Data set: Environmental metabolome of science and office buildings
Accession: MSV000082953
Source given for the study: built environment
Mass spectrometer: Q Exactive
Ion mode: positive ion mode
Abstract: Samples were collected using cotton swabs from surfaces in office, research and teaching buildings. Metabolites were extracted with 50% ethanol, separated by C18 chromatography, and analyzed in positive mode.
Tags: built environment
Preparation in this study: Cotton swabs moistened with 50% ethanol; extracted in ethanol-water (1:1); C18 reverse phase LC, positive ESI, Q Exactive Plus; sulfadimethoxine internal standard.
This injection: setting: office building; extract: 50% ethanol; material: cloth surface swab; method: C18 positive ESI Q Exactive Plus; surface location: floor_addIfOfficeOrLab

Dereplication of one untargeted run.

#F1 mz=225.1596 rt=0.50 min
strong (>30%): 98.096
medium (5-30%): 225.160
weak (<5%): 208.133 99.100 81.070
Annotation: Composition C12H21N2O2+; not identified further.

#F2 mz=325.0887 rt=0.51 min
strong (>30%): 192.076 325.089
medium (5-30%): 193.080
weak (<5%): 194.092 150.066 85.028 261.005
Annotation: Likely formula C13H18O8 ([M+Na]+, ion C13H18NaO8+). Class: Organooxygen compounds. Another ion of the same compound would help confirm this.

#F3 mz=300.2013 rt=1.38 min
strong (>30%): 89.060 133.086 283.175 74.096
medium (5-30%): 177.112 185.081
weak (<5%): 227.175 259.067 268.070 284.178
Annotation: Fragments: 283.175 C12H27O7+, 133.086 C6H13O3+, 89.060 C4H9O2+. Composition C12H30NO7+; not identified further. Class: Organooxygen compounds.

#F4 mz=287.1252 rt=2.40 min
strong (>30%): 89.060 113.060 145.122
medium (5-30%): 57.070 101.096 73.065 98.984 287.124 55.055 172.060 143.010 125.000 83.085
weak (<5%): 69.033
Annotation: Likely formula C10H23O7P ([M+H]+, ion C10H24O7P+). Class: Organic phosphoric acids and derivatives.
Possible structures for C10H23O7P [M+H]+ (probability): CCCCOCCOCCOP(=O)(O)OCCO (in silico): 9% | 2-[2-(2-butoxyethoxy)ethoxy]ethyl dihydrogen phosphate, CCCCOCCOCCOCCOP(=O)(O)O (in silico): 6% | other: 85%

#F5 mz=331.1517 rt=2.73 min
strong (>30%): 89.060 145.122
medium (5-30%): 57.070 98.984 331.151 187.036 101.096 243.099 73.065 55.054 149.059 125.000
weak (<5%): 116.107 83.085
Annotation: Assigned ions: 145.122 C8H17O2+, 89.060 C4H9O2+, 57.070 C4H9+. Likely formula C12H27O8P ([M+H]+, ion C12H28O8P+). Class: Organic phosphoric acids and derivatives.
Possible structures for C12H27O8P [M+H]+ (probability): CCCCOCCOCCOP(=O)(O)OCCOCCO (in silico): 19% | CCCCOCCOCCOCCOCCOP(=O)(O)O: 3% | other: 78%

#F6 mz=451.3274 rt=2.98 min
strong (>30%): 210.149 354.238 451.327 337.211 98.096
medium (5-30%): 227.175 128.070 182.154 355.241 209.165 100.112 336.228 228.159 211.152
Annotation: Main product ions: 354.238 C18H32N3O4+, 337.211 C18H29N2O4+, 227.175 C12H23N2O2+, 210.149 C12H20NO2+, 128.070 C6H10NO2+, 98.096 C6H12N+. Likely formula C24H42N4O4 ([M+H]+, ion C24H43N4O4+). Class: Lactams.
Possible structures for C24H42N4O4 [M+H]+ (probability): O=C1CCCCC(=O)NCCCCCCNC(=O)CCCCC(=O)NCCCCC=CN1 (in silico): 15% | other: 85%

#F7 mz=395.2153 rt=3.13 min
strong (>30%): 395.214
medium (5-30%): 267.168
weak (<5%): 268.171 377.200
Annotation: Likely formula C18H32N2O6 ([M+Na]+, ion C18H32N2NaO6+).
Possible structures for C18H32N2O6 [M+Na]+ (probability): O=C(O)CCCCC(=O)NCCCCCCNC(=O)CCCCC(=O)O: 20% | other: 80%

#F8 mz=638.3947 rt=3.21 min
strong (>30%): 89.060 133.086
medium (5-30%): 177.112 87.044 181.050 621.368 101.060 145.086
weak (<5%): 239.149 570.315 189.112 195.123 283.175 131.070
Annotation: Level 3: related to the [M+NH4]+ ion of HO-PEG13-OH, OCCOCCOCCOCCOCCOCCOCCOCCOCCOCCOCCOCCOCCO, with +CH2O (+30.0106 Da). Ion C27H60NO15+, neutral C27H56O15. The scaffold is a hypothesis.

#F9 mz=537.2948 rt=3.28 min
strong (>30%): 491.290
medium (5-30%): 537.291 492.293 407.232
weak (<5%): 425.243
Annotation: No confident match or formula.

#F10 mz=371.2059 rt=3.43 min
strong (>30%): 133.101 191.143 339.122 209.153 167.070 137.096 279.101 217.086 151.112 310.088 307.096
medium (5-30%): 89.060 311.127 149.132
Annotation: Composition C19H31O7+; not identified further.

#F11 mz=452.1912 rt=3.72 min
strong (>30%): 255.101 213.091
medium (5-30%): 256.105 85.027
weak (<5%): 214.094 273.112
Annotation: Fragment formulas: 255.101 C16H15O3+, 213.091 C14H13O2+, 85.027 C4H5O2+. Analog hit: 3-[4-methoxy-2-[(2S,3R,4S,5S,6R)-3,4,5-trihydroxy-6-(hydroxymethyl)oxan-2-yl]oxyphenyl]propanoic acid | COc1ccc(CCC(=O)O)c(OC2OC(CO)C(O)C(O)C2O)c1 | [M+NH4]+ | delta +76.0313 | +C6H4. Ion C22H30NO9+, neutral C22H26O9. The formula is firmer than the structure.

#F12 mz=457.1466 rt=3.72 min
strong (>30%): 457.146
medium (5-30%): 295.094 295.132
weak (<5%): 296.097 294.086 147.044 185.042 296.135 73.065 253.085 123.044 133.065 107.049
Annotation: Likely formula C22H26O9 ([M+Na]+, ion C22H26NaO9+).

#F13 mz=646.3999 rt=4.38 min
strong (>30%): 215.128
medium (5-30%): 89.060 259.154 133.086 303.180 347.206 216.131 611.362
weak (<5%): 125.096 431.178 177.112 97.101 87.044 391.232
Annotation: Fragment formulas: 259.154 C13H23O5+, 215.128 C11H19O4+, 89.060 C4H9O2+. Likely formula C29H56O14 ([M+NH4]+, ion C29H60NO14+).
Possible structures for C29H56O14 [M+NH4]+ (probability): O=C(O)CCCCCCCC(=O)OCCOCCOCCOCCOCCOCCOCCOCCOCCOCCO (in silico): 16% | other: 84%

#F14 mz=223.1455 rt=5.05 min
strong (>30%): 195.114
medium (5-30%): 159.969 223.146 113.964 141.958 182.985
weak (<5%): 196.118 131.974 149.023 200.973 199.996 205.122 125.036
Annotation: Likely formula C10H23O3P ([M+H]+, ion C10H24O3P+). Class: Organic phosphonic acids and derivatives.

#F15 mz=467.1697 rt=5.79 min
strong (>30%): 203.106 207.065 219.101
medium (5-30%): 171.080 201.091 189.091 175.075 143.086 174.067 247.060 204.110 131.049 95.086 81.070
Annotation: The ion is best explained as C26H27O8+.

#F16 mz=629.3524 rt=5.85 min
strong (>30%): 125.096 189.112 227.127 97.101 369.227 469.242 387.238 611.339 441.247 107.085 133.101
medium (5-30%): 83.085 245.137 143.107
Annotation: Level 4: C32H52O12 | [M+H]+.

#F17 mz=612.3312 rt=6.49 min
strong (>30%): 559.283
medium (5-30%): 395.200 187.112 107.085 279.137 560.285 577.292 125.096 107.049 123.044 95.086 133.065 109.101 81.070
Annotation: Main product ions: 559.283 C38H39O4+, 395.200 C28H27O2+, 279.137 C19H19O2+, 187.112 C13H15O+, 125.096 C8H13O+, 107.085 C8H11+. Likely formula C38H42O6 ([M+NH4]+, ion C38H46NO6+).

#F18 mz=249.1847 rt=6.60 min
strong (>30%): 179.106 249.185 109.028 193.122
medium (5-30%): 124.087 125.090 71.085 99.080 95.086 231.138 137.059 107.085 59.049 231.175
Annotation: Fragments: 193.122 C12H17O2+, 179.106 C11H15O2+, 109.028 C6H5O2+, 71.085 C5H11+. Composition C16H25O2+; not identified further.

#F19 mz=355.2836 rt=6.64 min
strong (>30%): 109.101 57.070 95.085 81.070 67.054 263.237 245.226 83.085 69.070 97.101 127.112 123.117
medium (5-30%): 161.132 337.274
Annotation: Composition C21H39O4+; not identified further.

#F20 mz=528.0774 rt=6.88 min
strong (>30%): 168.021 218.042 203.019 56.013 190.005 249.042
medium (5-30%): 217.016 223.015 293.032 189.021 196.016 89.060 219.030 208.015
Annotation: Assigned ions: 249.042 C12H10ClN2O2+, 56.013 C2H2NO+. Indoxacarb, C22H17ClF3N3O7, [M+H]+, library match (level 2). SMILES c1cc(OC(F)(F)F)ccc1N(C(=O)OC)C(=O)N1COC2(C(=O)OC)Cc3cc(Cl)ccc3C2=N1

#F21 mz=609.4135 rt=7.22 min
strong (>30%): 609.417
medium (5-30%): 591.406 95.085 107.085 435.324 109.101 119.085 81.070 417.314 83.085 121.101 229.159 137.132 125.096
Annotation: Fragment formulas: 591.406 C38H55O5+, 95.085 C7H11+. Ion formula probably C38H57O6+.

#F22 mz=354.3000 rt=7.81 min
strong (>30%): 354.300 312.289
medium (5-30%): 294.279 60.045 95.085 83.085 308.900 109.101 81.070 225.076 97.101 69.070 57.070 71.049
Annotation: Assigned ions: 312.289 C19H38NO2+, 294.279 C19H36NO+, 60.045 C2H6NO+. Likely formula C21H39NO3 ([M+H]+, ion C21H40NO3+).

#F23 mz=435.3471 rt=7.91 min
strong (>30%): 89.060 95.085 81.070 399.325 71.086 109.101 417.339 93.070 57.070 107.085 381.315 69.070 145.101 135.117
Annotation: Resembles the [M+H-H2O]+ spectrum of cholestan-6-oxo-3,5-diol (LMST01010126) (CC(C)CCCC(C)C1CCC2C3CC(=O)C4(O)CC(O)CCC4(C)C3CCC12C, m/z 401.3414); the precursor differs by +H2O2. Ion formula C27H47O4+. The formula is firmer than the structure.

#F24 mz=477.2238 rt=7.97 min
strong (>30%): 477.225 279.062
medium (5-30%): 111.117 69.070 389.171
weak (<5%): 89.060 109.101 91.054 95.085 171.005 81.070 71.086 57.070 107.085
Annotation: Likely formula C27H34O6 ([M+Na]+, ion C27H34NaO6+). Class: Benzene and substituted derivatives.
Possible structures for C27H34O6 [M+Na]+ (probability): CC(C)C(=O)OCC(C)(C)C(OC(=O)c1ccccc1C(=O)OCc1ccccc1)C(C)C: 52% | CCCC(=O)OCC(C)(C)C(OC(=O)c1ccccc1C(=O)OCc1ccccc1)C(C)C: 6% | other: 42%

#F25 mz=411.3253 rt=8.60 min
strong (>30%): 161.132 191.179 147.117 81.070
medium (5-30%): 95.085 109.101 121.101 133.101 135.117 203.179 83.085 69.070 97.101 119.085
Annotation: Main product ions: 191.179 C14H23+, 161.132 C12H17+. Ion formula probably C28H43O2+.

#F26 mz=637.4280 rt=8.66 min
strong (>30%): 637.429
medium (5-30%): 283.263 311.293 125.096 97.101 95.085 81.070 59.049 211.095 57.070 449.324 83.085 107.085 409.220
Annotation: Likely formula C34H62O9 ([M+Na]+, ion C34H62NaO9+). Class: Fatty Acyls.

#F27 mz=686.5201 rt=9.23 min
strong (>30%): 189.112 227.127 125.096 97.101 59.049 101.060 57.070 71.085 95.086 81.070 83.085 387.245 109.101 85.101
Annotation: Composition C38H72NO9+; not identified further. Class: Glycerolipids.

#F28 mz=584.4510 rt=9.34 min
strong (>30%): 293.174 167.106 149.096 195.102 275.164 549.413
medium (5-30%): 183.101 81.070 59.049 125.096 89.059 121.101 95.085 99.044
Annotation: Ion formula probably C33H62NO7+.

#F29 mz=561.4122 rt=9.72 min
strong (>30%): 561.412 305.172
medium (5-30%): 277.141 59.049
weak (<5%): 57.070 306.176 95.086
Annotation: Likely formula C32H58O6 ([M+Na]+, ion C32H58NaO6+). Class: Fatty Acyls.

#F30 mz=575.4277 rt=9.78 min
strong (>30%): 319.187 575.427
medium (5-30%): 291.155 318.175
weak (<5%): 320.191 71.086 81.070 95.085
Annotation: Likely formula C33H60O6 ([M+Na]+, ion C33H60NaO6+).
